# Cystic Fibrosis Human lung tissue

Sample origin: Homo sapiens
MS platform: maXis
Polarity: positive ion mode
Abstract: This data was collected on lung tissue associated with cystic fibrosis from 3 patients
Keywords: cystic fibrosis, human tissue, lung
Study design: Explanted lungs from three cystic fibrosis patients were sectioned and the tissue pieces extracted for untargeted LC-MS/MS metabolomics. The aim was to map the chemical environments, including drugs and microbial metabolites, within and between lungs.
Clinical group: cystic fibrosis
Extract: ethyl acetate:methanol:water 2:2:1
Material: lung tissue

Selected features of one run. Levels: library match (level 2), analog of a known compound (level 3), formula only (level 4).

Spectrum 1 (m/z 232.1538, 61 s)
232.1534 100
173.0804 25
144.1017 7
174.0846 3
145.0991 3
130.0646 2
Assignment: Ion formula C11H22NO4+; adduct and structure open.

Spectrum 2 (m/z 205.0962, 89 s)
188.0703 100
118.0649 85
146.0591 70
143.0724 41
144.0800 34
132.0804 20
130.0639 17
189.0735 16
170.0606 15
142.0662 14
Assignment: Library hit: Tryptophan; C11H12N2O2; [M+H]+; NC(Cc1c[nH]c2ccccc12)C(=O)O.

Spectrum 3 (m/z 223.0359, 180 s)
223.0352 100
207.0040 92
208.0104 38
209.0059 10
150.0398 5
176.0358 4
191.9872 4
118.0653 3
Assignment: Best formula C10H10N2S2 as [M+H]+; not identified further.

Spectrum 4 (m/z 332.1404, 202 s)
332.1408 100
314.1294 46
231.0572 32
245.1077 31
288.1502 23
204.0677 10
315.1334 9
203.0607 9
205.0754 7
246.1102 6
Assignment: Ion C17H19FN3O3+, likely [M+H]+ of C17H18FN3O3; structure open. Class: Quinolines and derivatives.

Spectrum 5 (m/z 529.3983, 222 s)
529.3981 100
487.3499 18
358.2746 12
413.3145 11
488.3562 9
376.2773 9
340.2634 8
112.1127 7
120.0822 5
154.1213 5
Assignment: Rocuronium, C=CC[N+]1(C2CC3C4CCC5CC(O)C(N6CCOCC6)CC5(C)C4CCC3(C)C2OC(C)=O)CCCC1; C32H53N2O4, [M]+. No standard was run. Class: Steroids and steroid derivatives.
Possible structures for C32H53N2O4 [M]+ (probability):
Rocuronium, C=CC[N+]1(C2CC3C4CCC5CC(O)C(N6CCOCC6)CC5(C)C4CCC3(C)C2OC(C)=O)CCCC1 (0.91)
other (0.09)

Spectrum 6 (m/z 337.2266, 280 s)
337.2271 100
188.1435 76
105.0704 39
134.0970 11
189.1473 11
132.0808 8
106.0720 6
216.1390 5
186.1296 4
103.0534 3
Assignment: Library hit: CCC(=O)N(c1ccccc1)C1CCN(CCc2ccccc2)CC1; C22H28N2O; [M+H]+.

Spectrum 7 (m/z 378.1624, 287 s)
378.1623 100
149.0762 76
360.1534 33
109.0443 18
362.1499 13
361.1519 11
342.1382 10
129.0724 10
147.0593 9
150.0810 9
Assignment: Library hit: Reduced haloperidol; C21H25ClFNO2; [M+H]+; OC(CCCN1CCC(O)(c2ccc(Cl)cc2)CC1)c1ccc(F)cc1.

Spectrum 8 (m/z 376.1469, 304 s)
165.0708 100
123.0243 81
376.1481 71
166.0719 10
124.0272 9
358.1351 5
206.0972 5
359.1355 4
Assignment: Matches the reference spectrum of Haloperidol. Formula C21H23ClFNO2, ion [M+H]+, structure O=C(CCCN1CCC(O)(c2ccc(Cl)cc2)CC1)c1ccc(F)cc1.

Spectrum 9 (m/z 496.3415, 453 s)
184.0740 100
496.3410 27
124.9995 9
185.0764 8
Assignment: Ion formula C24H51NO7P+; adduct and structure open. Class: Glycerophospholipids.

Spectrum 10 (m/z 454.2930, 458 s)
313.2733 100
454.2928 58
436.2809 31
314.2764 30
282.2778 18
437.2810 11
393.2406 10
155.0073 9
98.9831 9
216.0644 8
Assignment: [M+H]+ of LPE 16:0, C21H44NO7P (rule-based lipid annotation).

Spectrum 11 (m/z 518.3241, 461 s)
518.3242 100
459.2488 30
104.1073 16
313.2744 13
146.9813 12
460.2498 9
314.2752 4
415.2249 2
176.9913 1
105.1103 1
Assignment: [M+Na]+ of C24H50NO7P. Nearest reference: LPC 16:0; the fit is partial. The spectrum gives chain length, not branching or attachment site. (lysophosphatidylcholine)

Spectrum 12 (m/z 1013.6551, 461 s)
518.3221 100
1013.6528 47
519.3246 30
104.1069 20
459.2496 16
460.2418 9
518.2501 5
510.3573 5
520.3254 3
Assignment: Ion formula C48H100N2NaO14P2+; adduct and structure open. Class: Glycerophospholipids.

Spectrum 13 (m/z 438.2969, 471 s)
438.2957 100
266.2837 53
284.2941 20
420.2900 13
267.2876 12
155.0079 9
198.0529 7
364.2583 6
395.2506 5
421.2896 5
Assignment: Ion C21H45NO6P+, likely [M+H]+ of C21H44NO6P; structure open. Class: Glycerophospholipids.

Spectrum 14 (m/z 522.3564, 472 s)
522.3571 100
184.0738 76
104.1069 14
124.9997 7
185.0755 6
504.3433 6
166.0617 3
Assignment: [M+H]+ of LPC 18:1, C26H52NO7P (rule-based lipid annotation).

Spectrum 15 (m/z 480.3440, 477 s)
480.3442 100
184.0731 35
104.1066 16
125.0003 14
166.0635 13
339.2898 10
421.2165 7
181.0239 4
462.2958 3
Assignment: Ion C24H51NO6P+, likely [M+H]+ of C24H50NO6P; structure open. Class: Glycerophospholipids.

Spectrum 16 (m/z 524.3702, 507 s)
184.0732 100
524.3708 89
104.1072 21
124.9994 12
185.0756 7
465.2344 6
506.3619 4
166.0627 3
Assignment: Level 3: LPC 18:0 | C26H54NO7P | [M+H]+. The spectrum gives chain length, not branching or attachment site.

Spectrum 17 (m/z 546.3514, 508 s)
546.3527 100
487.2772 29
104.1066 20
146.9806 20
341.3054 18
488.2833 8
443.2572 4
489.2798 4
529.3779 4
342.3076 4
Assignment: LPC 18:0, C26H54NO7P, [M+Na]+ (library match). Class: lysophosphatidylcholine.

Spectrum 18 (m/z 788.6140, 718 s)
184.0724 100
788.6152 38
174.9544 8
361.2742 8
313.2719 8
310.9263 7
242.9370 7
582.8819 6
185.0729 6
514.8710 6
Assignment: phosphatidylcholine; PC 36:1; C44H86NO8P; [M+H]+.

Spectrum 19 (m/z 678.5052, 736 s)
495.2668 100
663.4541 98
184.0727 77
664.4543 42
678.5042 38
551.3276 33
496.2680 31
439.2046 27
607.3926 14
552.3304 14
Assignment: Level 3: PC 28:0 | C36H72NO8P | [M+H]+. Only the total of carbons and double bonds is known.

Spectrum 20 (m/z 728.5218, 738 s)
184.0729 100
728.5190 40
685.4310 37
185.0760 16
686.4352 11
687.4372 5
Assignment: Lipid: PC 32:3 (C40H74NO8P, [M+H]+).

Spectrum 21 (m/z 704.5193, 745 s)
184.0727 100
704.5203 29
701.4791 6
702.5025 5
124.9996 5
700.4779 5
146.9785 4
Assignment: Ion C38H75NO8P+, likely [M+H]+ of C38H74NO8P; structure open. Class: Glycerophospholipids.

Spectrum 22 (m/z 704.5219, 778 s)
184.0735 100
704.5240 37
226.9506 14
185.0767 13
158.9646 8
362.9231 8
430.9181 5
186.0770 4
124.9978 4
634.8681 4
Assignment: PC 30:1, C38H74NO8P, [M+H]+; phosphatidylcholine by its class-specific fragments. Sum composition; the individual chains are not resolved.

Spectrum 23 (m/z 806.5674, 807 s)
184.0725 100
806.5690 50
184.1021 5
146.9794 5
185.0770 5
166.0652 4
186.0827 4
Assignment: Ion C46H81NO8P+, likely [M+H]+ of C46H80NO8P; structure open. Class: Glycerophospholipids.

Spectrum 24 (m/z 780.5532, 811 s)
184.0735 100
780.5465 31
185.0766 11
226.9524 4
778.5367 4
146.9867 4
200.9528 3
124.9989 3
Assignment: Ion C44H79NO8P+, likely [M+H]+ of C44H78NO8P; structure open. Class: Glycerophospholipids.

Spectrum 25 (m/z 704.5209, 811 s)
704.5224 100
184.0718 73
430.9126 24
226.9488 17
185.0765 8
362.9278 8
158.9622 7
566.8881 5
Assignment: PC 30:1, C38H74NO8P, [M+H]+; phosphatidylcholine by its class-specific fragments. Only the total of carbons and double bonds is known.

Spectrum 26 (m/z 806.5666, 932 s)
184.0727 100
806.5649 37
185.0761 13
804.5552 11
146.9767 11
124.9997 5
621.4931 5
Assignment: Ion C46H81NO8P+, likely [M+H]+ of C46H80NO8P; structure open. Class: Glycerophospholipids.

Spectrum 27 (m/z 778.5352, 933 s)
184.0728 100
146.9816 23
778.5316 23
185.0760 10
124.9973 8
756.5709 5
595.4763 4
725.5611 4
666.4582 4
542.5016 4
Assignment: Ion formula C42H78NNaO8P+; adduct and structure open. Class: Glycerophospholipids. Another ion of the same compound would help confirm this.

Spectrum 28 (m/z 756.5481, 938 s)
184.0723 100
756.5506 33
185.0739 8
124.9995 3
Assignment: Ion C42H79NO8P+, likely [M+H]+ of C42H78NO8P; structure open. Class: Glycerophospholipids.

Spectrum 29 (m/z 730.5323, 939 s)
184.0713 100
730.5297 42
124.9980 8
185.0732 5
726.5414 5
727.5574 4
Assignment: Ion formula C40H77NO8P+; adduct and structure open. Class: Glycerophospholipids.

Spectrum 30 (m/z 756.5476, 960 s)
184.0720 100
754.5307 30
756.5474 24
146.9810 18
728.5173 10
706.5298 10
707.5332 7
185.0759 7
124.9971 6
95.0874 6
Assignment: [M+H]+ of PC 34:3, C42H78NO8P.

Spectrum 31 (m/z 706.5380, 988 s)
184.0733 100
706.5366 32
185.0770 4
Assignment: PC 30:0, C38H76NO8P, [M+H]+; phosphatidylcholine by its class-specific fragments.

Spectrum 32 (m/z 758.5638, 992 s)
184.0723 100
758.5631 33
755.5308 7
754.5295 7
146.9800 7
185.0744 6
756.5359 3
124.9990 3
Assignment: [M+H]+ of PC 34:2, C42H80NO8P.

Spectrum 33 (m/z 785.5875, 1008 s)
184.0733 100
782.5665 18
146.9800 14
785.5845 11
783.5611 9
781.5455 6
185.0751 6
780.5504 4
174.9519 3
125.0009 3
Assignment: No confident match or formula.

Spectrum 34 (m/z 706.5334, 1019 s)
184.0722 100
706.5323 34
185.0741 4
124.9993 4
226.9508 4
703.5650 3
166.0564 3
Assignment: Fragments are those of a phosphatidylcholine. Mass fits PC 30:0, C38H76NO8P, as [M+H]+.

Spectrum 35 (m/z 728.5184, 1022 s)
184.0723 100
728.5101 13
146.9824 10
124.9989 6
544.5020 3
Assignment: Ion formula C38H76NNaO8P+; adduct and structure open. Class: Glycerophospholipids. Another ion of the same compound would help confirm this.

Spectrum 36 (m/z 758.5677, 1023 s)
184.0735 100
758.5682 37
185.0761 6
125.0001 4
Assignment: Fragments are those of a phosphatidylcholine. Mass fits PC 34:2, C42H80NO8P, as [M+H]+.
